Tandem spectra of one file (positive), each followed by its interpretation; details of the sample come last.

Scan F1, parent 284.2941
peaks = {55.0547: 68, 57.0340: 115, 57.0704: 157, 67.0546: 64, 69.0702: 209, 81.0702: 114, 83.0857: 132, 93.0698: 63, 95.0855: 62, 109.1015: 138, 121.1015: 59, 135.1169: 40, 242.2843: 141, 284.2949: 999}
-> Ion formula C18H38NO+; adduct and structure open. May be an in-source fragment. It comes off at 381 s.
Annotated peaks: 284.2949: C18H38NO+ precursor | 242.2843: C16H36N+ loss of C2H2O | 135.1169: C10H15+ | 121.1015: C9H13+ | 109.1015: C8H13+ | 95.0855: C7H11+ | 93.0698: C7H9+ | 83.0857: C6H11+ | 81.0702: C6H9+ | 69.0702: C5H9+ | 67.0546: C5H7+ | 57.0704: C4H9+ | 57.0340: C3H5O+ | 55.0547: C4H7+

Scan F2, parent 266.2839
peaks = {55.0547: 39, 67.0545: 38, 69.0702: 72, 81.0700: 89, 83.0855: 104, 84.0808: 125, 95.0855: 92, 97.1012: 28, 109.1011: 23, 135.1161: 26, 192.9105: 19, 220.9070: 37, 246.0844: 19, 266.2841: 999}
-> Ion formula C18H36N+; adduct and structure open. It comes off at 382 s.
Annotated peaks: 266.2841: C18H36N+ precursor | 135.1161: C10H15+ | 109.1011: C8H13+ | 97.1012: C7H13+ | 95.0855: C7H11+ | 84.0808: C5H10N+ | 83.0855: C6H11+ | 81.0700: C6H9+ | 69.0702: C5H9+ | 67.0545: C5H7+ | 55.0547: C4H7+

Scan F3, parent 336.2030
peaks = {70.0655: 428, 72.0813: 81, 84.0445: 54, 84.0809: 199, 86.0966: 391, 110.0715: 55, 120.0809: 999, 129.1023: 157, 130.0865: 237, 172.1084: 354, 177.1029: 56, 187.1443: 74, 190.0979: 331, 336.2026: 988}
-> C16H26N5O3+; most likely C16H25N5O3 as [M+H]+. No structure assigned. Likely class: Carboxylic acids and derivatives. It comes off at 43 s.
Chance of each structure for C16H25N5O3 [M+H]+: 0.12 COC(=O)C(CCCNC(=N)N)NC(=O)C(N)Cc1ccccc1 (in silico) | 0.06 N=C(N)NCCCCC(NC(=O)C(N)Cc1ccccc1)C(=O)O (in silico) | 0.82 something else
Annotated peaks: 336.2026: C16H26N5O3+ precursor | 190.0979: C10H12N3O+ | 187.1443: C9H19N2O2+ | 177.1029: C10H13N2O+ | 172.1084: C7H14N3O2+ | 130.0865: C6H12NO2+ | 129.1023: C6H13N2O+ | 120.0809: C8H10N+ | 110.0715: C5H8N3+ | 86.0966: C5H12N+ | 84.0809: C5H10N+ | 84.0445: C4H6NO+ | 72.0813: C4H10N+ | 70.0655: C4H8N+

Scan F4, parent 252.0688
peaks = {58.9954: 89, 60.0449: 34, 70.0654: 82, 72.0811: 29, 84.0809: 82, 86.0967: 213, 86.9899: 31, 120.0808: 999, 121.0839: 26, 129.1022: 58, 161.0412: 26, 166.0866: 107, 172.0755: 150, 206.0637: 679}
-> Ion formula probably C12H14NO3S+. It comes off at 66 s.
Chance of each structure for C12H13NO3S [M+H]+: 0.11 O=C(C=CS)NC(Cc1ccccc1)C(=O)O (in silico) | 0.89 something else
Annotated peaks: 206.0637: C11H12NOS+ loss of CH2O2 | 172.0755: C11H10NO+ loss of CH4O2S | 166.0866: C9H12NO2+ loss of C3H2OS | 120.0808: C8H10N+ | 84.0809: C5H10N+ | 70.0654: C4H8N+ | 58.9954: C2H3S+

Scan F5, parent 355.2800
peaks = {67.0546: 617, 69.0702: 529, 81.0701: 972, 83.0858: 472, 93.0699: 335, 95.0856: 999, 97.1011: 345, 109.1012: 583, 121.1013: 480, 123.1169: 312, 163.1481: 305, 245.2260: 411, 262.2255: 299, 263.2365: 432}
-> C19H40NaO4+ fits the precursor and fragments; [M+Na]+ of C19H40O4. Structure not assigned. It comes off at 356 s.
Annotated peaks: 263.2365: C18H31O+ loss of CH9NaO3 | 245.2260: C18H29+ | 163.1481: C12H19+ | 123.1169: C9H15+ | 121.1013: C9H13+ | 109.1012: C8H13+ | 97.1011: C7H13+ | 95.0856: C7H11+ | 93.0699: C7H9+ | 83.0858: C6H11+ | 81.0701: C6H9+ | 69.0702: C5H9+ | 67.0546: C5H7+

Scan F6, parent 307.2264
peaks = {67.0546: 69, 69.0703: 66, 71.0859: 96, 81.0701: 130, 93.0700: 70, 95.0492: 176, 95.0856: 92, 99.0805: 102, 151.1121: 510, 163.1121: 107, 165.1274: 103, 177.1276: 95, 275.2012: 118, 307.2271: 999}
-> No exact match. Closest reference: FA 18:3;O2 ([M+H-H2O]+ 293.2111), shifted by +14.0157 (+CH2). Ion formula C19H31O3+. The formula is firmer than the structure. It comes off at 416 s.
Annotated peaks: 307.2271: C19H31O3+ precursor | 275.2012: C18H27O2+ loss of CH4O | 177.1276: C12H17O+ | 165.1274: C11H17O+ | 163.1121: C11H15O+ | 151.1121: C10H15O+ | 99.0805: C6H11O+ | 95.0856: C7H11+ | 95.0492: C6H7O+ | 93.0700: C7H9+ | 81.0701: C6H9+ | 71.0859: C5H11+ | 69.0703: C5H9+ | 67.0546: C5H7+

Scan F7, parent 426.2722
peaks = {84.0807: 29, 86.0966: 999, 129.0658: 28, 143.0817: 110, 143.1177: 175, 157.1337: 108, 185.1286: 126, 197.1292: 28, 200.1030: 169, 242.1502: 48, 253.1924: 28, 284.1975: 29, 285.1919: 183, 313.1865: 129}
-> C20H36N5O5+; most likely C20H35N5O5 as [M+H]+. No structure assigned. Likely class: Carboxylic acids and derivatives. It comes off at 241 s.
Annotated peaks: 313.1865: C14H25N4O4+ | 285.1919: C13H25N4O3+ | 242.1502: C11H20N3O3+ | 200.1030: C8H14N3O3+ | 185.1286: C9H17N2O2+ | 157.1337: C8H17N2O+ | 143.1177: C7H15N2O+ | 143.0817: C6H11N2O2+ | 86.0966: C5H12N+

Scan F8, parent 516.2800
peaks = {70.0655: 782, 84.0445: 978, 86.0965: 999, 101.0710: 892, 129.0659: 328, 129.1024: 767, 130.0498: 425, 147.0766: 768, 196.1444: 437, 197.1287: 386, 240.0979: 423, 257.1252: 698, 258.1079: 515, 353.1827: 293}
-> C21H38N7O8+; most likely C21H37N7O8 as [M+H]+. No structure assigned. Likely class: Polypeptides. It comes off at 25 s.
Annotated peaks: 353.1827: C16H25N4O5+ | 258.1079: C10H16N3O5+ | 257.1252: C10H17N4O4+ | 240.0979: C10H14N3O4+ | 197.1287: C10H17N2O2+ | 196.1444: C10H18N3O+ | 147.0766: C5H11N2O3+ | 130.0498: C5H8NO3+ | 129.1024: C6H13N2O+ | 129.0659: C5H9N2O2+ | 101.0710: C4H9N2O+ | 86.0965: C5H12N+ | 84.0445: C4H6NO+ | 70.0655: C4H8N+

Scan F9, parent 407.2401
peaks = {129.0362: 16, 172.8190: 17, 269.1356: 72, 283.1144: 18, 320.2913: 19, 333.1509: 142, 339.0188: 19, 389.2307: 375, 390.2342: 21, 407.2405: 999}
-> C21H36NaO6+; most likely C21H36O6 as [M+Na]+. No structure assigned. It comes off at 353 s.
Annotated peaks: 407.2405: C21H36NaO6+ precursor | 389.2307: C21H34NaO5+ loss of H2O | 283.1144: C12H20NaO6+ | 269.1356: C12H22NaO5+

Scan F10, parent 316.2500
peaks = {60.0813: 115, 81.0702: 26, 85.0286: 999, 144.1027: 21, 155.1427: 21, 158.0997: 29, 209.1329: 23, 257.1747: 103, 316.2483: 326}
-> Ion formula C17H34NO4+; adduct and structure open. Likely class: Fatty Acyls. It comes off at 275 s.
Annotated peaks: 316.2483: C17H34NO4+ precursor | 257.1747: C14H25O4+ loss of C3H9N | 85.0286: C4H5O2+ | 60.0813: C3H10N+

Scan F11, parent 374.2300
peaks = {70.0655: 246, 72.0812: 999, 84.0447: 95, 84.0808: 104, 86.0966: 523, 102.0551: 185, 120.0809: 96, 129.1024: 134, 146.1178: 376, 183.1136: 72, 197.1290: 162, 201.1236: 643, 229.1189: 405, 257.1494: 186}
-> C17H32N3O6+; most likely C17H31N3O6 as [M+H]+. No structure assigned. Likely class: Polypeptides. It comes off at 178 s.
Annotated peaks: 257.1494: C12H21N2O4+ | 229.1189: C10H17N2O4+ | 201.1236: C9H17N2O3+ | 197.1290: C10H17N2O2+ | 183.1136: C9H15N2O2+ | 146.1178: C7H16NO2+ | 129.1024: C6H13N2O+ | 120.0809: C8H10N+ | 102.0551: C4H8NO2+ | 86.0966: C5H12N+ | 84.0808: C5H10N+ | 84.0447: C4H6NO+ | 72.0812: C4H10N+ | 70.0655: C4H8N+

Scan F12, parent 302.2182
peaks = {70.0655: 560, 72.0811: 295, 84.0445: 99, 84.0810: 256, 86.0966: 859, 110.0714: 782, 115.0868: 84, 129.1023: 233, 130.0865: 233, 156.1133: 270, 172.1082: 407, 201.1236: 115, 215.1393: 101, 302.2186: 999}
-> Ion formula probably C13H28N5O3+. It comes off at 29 s.
Annotated peaks: 302.2186: C13H28N5O3+ precursor | 215.1393: C10H19N2O3+ loss of C3H9N3 | 201.1236: C9H17N2O3+ | 172.1082: C7H14N3O2+ | 156.1133: C7H14N3O+ | 130.0865: C6H12NO2+ | 129.1023: C6H13N2O+ | 115.0868: C5H11N2O+ | 110.0714: C5H8N3+ | 86.0966: C5H12N+ | 84.0810: C5H10N+ | 84.0445: C4H6NO+ | 72.0811: C4H10N+ | 70.0655: C4H8N+

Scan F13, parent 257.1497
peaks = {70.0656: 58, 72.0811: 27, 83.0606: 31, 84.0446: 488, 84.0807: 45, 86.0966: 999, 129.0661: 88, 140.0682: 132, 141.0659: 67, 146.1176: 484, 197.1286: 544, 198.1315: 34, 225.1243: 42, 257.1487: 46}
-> C12H21N2O4+; most likely C12H20N2O4 as [M+H]+. No structure assigned. Likely class: Carboxylic acids and derivatives. It comes off at 130 s.
Chance of each structure for C12H20N2O4 [M+H]+: 0.18 Pyroglutamylleucine methyl ester, COC(=O)C(CC(C)C)NC(=O)C1CCC(=O)N1 | 0.82 something else
Annotated peaks: 257.1487: C12H21N2O4+ precursor | 225.1243: C11H17N2O3+ loss of CH4O | 197.1286: C10H17N2O2+ loss of C2H4O2 | 146.1176: C7H16NO2+ | 141.0659: C6H9N2O2+ | 129.0661: C5H9N2O2+ | 86.0966: C5H12N+ | 84.0807: C5H10N+ | 84.0446: C4H6NO+ | 70.0656: C4H8N+

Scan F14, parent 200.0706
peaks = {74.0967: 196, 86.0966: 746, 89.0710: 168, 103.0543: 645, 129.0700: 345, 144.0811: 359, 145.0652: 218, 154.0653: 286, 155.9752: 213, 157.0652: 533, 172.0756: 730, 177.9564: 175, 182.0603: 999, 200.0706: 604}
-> Ion formula C12H10NO2+; adduct and structure open. It comes off at 45 s.
Chance of each structure: 0.39 1-(2-phenylethenyl)pyrrole-2,5-dione, O=C1C=CC(=O)N1C=Cc1ccccc1 as [M+H]+ | 0.14 1-(2-hydroxy-2-phenylethyl)pyrrole-2,5-dione, O=C1C=CC(=O)N1CC(O)c1ccccc1 as [M+H-H2O]+ | 0.05 1-(7-bicyclo[4.2.0]octa-1,3,5-trienyl)pyrrole-2,5-dione, O=C1C=CC(=O)N1C1Cc2ccccc21 as [M+H]+ | 0.42 something else
Annotated peaks: 200.0706: C12H10NO2+ precursor | 182.0603: C12H8NO+ loss of H2O | 172.0756: C11H10NO+ loss of CO | 157.0652: C11H9O+ loss of HNCO | 154.0653: C11H8N+ loss of CH2O2 | 145.0652: C10H9O+ loss of C2HNO | 144.0811: C10H10N+ loss of C2O2 | 129.0700: C10H9+ loss of C2HNO2 | 103.0543: C8H7+ loss of C4H3NO2

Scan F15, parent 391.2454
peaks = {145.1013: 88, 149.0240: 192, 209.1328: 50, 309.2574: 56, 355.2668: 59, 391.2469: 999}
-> Ion formula C21H36NaO5+; adduct and structure open. It comes off at 325 s.
Annotated peaks: 391.2469: C21H36NaO5+ precursor | 209.1328: C16H17+ | 149.0240: C8H5O3+ | 145.1013: C11H13+

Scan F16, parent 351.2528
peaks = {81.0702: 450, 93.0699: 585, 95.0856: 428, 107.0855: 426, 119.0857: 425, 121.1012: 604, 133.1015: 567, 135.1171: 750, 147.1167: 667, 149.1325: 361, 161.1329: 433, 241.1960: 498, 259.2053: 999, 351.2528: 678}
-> Level 3: related to MG 18:3, with -H2 (-2.0157 Da). Ion C21H35O4+, neutral C21H34O4. Suggests two fewer hydrogens (one more ring or double bond). Treat the relationship as a lead only. It comes off at 327 s.
Annotated peaks: 351.2528: C21H35O4+ precursor | 259.2053: C18H27O+ loss of C3H8O3 | 241.1960: C18H25+ | 161.1329: C12H17+ | 149.1325: C11H17+ | 147.1167: C11H15+ | 135.1171: C10H15+ | 133.1015: C10H13+ | 121.1012: C9H13+ | 119.0857: C9H11+ | 107.0855: C8H11+ | 95.0856: C7H11+ | 93.0699: C7H9+ | 81.0702: C6H9+

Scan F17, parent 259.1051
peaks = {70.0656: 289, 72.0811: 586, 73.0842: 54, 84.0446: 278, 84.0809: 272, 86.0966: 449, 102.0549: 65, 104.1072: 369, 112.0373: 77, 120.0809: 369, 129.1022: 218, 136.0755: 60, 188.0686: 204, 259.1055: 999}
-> C12H16N2NaO3+; most likely C12H16N2O3 as [M+Na]+. No structure assigned. Likely class: Carboxylic acids and derivatives. This ion alone may not settle the call. It comes off at 50 s.
Annotated peaks: 259.1055: C12H16N2NaO3+ precursor | 188.0686: C9H11NNaO2+ loss of C3H5NO | 136.0755: C8H10NO+ | 129.1022: C6H13N2O+ | 120.0809: C8H10N+ | 112.0373: C3H7NNaO2+ | 102.0549: C4H8NO2+ | 86.0966: C5H12N+ | 84.0809: C5H10N+ | 84.0446: C4H6NO+ | 72.0811: C4H10N+ | 70.0656: C4H8N+

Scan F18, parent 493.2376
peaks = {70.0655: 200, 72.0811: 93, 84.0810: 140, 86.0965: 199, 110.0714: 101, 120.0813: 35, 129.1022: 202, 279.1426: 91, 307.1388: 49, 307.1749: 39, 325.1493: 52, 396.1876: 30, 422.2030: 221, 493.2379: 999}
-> C20H34N6NaO7+; most likely C20H34N6O7 as [M+Na]+. No structure assigned. Likely class: Polypeptides. It comes off at 29 s.
Annotated peaks: 493.2379: C20H34N6NaO7+ precursor | 396.1876: C17H26N5O6+ loss of C3H8NNaO | 325.1493: C12H22N4NaO5+ | 307.1388: C12H20N4NaO4+ | 129.1022: C6H13N2O+ | 120.0813: C8H10N+ | 110.0714: C5H8N3+ | 86.0965: C5H12N+ | 84.0810: C5H10N+ | 72.0811: C4H10N+ | 70.0655: C4H8N+

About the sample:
Organism: Mus musculus
Instrument: Q Exactive
Preparation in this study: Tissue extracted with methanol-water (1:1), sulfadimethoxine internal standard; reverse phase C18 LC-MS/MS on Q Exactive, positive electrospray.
Run details: material: stomach; method: reverse phase C18, positive ESI, Q Exactive; extract: methanol-water (1:1)
Study: ABX 3D Mouse Plates 1-16
Repository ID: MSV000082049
